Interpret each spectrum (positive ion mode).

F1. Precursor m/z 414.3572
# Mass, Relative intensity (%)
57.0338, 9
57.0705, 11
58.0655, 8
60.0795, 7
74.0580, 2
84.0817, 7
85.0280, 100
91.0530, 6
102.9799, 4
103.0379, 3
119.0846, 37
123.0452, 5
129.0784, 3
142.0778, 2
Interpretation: Composition C24H48NO4+; not identified further. Class: Fatty Acyls. Observed at 3.7 min.
Fragment ions: 57.0338 C3H5O+ | 57.0705 C4H9+ | 58.0655 C3H8N+ | 85.0280 C4H5O2+ | 119.0846 C9H11+

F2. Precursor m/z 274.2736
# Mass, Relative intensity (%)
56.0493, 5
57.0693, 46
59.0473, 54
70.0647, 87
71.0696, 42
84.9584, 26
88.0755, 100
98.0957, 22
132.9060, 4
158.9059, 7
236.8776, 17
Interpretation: Composition C16H36NO2+; not identified further. Observed at 3.8 min.
Candidates, with the chance of each: Lauryldiethanolamine, CCCCCCCCCCCCN(CCO)CCO as [M+H]+ 20% | 2-[2-ethyldecyl(2-hydroxyethyl)amino]ethanol, CCCCCCCCC(CC)CN(CCO)CCO as [M+H]+ 5% | Palmitic acid, CCCCCCCCCCCCCCCC(=O)O as [M+NH4]+ 4% | other 71%
Fragment ions: 56.0493 C3H6N+ | 57.0693 C4H9+ | 70.0647 C4H8N+ | 88.0755 C4H10NO+ | 98.0957 C6H12N+

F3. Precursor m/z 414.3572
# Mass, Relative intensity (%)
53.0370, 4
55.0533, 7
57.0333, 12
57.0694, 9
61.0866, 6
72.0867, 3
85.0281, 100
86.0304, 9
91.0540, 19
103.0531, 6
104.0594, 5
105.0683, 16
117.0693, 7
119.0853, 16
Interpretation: Composition C24H48NO4+; not identified further. Class: Fatty Acyls. Observed at 3.7 min.
Fragment ions: 55.0533 C4H7+ | 57.0333 C3H5O+ | 57.0694 C4H9+ | 85.0281 C4H5O2+ | 91.0540 C7H7+ | 117.0693 C9H9+ | 119.0853 C9H11+

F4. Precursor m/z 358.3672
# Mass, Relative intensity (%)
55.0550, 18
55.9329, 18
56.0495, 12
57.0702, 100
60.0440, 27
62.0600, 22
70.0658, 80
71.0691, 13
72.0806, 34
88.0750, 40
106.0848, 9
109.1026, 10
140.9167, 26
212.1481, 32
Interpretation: Composition C22H48NO2+; not identified further. Observed at 3.7 min.
Fragment ions: 55.0550 C4H7+ | 56.0495 C3H6N+ | 57.0702 C4H9+ | 60.0440 C2H6NO+ | 62.0600 C2H8NO+ | 70.0658 C4H8N+ | 72.0806 C4H10N+ | 88.0750 C4H10NO+

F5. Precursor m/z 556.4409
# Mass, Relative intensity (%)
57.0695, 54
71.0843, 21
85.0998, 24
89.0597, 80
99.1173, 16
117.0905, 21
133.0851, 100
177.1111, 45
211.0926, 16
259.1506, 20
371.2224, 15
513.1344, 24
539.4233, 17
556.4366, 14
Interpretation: C28H62NO9+; most likely C28H58O9 as [M+NH4]+. No structure assigned. Class: Organooxygen compounds. Observed at 4.0 min.
Candidates for C28H58O9 [M+NH4]+, with the chance of each: Octaethylene glycol monododecyl ether, CCCCCCCCCCCCOCCOCCOCCOCCOCCOCCOCCOCCO 50% | CCCCCCOCCOCCOCCOCCOCCOCCOCCOCCOCCCCCC 4% | other 46%
Fragment ions: 57.0695 C4H9+ | 89.0597 C4H9O2+ | 99.1173 C7H15+ | 117.0905 C6H13O2+ | 133.0851 C6H13O3+ | 177.1111 C8H17O4+ | 556.4366 C28H62NO9+ (precursor)

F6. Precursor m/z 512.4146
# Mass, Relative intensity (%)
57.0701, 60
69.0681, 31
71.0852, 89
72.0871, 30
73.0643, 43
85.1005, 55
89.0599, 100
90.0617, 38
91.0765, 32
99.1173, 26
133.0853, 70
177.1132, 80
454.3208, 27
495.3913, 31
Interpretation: C26H58NO8+; most likely C26H54O8 as [M+NH4]+. No structure assigned. Class: Organooxygen compounds. Observed at 3.9 min.
Candidates for C26H54O8 [M+NH4]+, with the chance of each: Dodecylheptaglycol, CCCCCCCCCCCCOCCOCCOCCOCCOCCOCCOCCO 53% | other 47%
Fragment ions: 57.0701 C4H9+ | 71.0852 C5H11+ | 73.0643 C4H9O+ | 85.1005 C6H13+ | 89.0599 C4H9O2+ | 99.1173 C7H15+ | 133.0853 C6H13O3+ | 495.3913 C26H55O8+ (loss of NH3)

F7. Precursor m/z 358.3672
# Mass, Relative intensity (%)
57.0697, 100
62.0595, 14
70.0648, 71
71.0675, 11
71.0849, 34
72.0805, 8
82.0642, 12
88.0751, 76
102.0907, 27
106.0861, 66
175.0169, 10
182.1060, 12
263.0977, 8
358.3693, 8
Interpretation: Composition C22H48NO2+; not identified further. Observed at 3.7 min.
Fragment ions: 57.0697 C4H9+ | 71.0849 C5H11+ | 358.3693 C22H48NO2+ (precursor)

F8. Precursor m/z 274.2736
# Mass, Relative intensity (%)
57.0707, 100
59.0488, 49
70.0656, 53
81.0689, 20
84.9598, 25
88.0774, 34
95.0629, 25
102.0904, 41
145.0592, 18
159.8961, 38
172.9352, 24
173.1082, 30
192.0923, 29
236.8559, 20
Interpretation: C16H36NO2+; most likely C16H35NO2 as [M+H]+. No structure assigned. Observed at 4.0 min.
Candidates, with the chance of each: Lauryldiethanolamine, CCCCCCCCCCCCN(CCO)CCO as [M+H]+ 44% | Palmitic acid, CCCCCCCCCCCCCCCC(=O)O as [M+NH4]+ 9% | other 47%
Fragment ions: 57.0707 C4H9+ | 59.0488 C3H7O+ | 70.0656 C4H8N+ | 81.0689 C6H9+ | 102.0904 C5H12NO+

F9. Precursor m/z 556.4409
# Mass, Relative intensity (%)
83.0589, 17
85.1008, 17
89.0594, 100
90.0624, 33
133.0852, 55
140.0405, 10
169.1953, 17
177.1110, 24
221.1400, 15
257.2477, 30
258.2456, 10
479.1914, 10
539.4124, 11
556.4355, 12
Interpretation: C28H62NO9+; most likely C28H58O9 as [M+NH4]+. No structure assigned. Class: Organooxygen compounds. Observed at 4.0 min.
Candidates for C28H58O9 [M+NH4]+, with the chance of each: Octaethylene glycol monododecyl ether, CCCCCCCCCCCCOCCOCCOCCOCCOCCOCCOCCOCCO 50% | CCCCCCOCCOCCOCCOCCOCCOCCOCCOCCOCCCCCC 8% | other 42%
Fragment ions: 85.1008 C6H13+ | 89.0594 C4H9O2+ | 133.0852 C6H13O3+ | 169.1953 C12H25+ | 177.1110 C8H17O4+ | 221.1400 C13H19NO2+• | 257.2477 C16H33O2+ | 539.4124 C28H59O9+ (loss of NH3) | 556.4355 C28H62NO9+ (precursor)

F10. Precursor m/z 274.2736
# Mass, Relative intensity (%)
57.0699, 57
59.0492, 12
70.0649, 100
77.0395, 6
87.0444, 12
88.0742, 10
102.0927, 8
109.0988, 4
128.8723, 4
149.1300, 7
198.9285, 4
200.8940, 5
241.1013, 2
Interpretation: Composition C16H36NO2+; not identified further. Observed at 3.7 min.
Candidates, with the chance of each: Lauryldiethanolamine, CCCCCCCCCCCCN(CCO)CCO as [M+H]+ 21% | 2-[2-ethyldecyl(2-hydroxyethyl)amino]ethanol, CCCCCCCCC(CC)CN(CCO)CCO as [M+H]+ 5% | Palmitic acid, CCCCCCCCCCCCCCCC(=O)O as [M+NH4]+ 4% | other 70%
Fragment ions: 57.0699 C4H9+ | 59.0492 C3H7O+ | 70.0649 C4H8N+ | 87.0444 C4H7O2+

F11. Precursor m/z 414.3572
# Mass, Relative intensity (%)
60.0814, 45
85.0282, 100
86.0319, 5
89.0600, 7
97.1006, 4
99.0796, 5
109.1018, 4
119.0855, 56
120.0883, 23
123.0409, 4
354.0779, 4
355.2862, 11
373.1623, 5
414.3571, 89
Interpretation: CAR 17:0, C24H47NO4, [M+H]+; acylcarnitine by its class-specific fragments. The spectrum gives chain length, not branching or attachment site. Observed at 3.7 min.
Fragment ions: 60.0814 C3H10N+ | 85.0282 C4H5O2+ | 97.1006 C7H13+ | 99.0796 C6H11O+ | 109.1018 C8H13+ | 119.0855 C9H11+ | 414.3571 C24H48NO4+ (precursor)

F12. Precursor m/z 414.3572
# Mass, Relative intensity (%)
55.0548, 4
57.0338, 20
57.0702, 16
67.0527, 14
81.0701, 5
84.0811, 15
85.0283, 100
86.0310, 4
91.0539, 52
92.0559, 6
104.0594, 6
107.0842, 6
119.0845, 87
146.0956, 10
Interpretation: Composition C24H48NO4+; not identified further. Class: Fatty Acyls. Observed at 3.7 min.
Fragment ions: 57.0338 C3H5O+ | 57.0702 C4H9+ | 81.0701 C6H9+ | 84.0811 C5H10N+ | 85.0283 C4H5O2+ | 91.0539 C7H7+ | 119.0845 C9H11+ | 146.0956 C10H12N+

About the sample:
Source: Tunicata
Acquired on: 6545 Q-TOF LC/MS
Preparation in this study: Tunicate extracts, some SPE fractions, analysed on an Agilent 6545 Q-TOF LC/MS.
Method: Agilent 6545 Q-TOF LC/MS
Material: tunicate
Study: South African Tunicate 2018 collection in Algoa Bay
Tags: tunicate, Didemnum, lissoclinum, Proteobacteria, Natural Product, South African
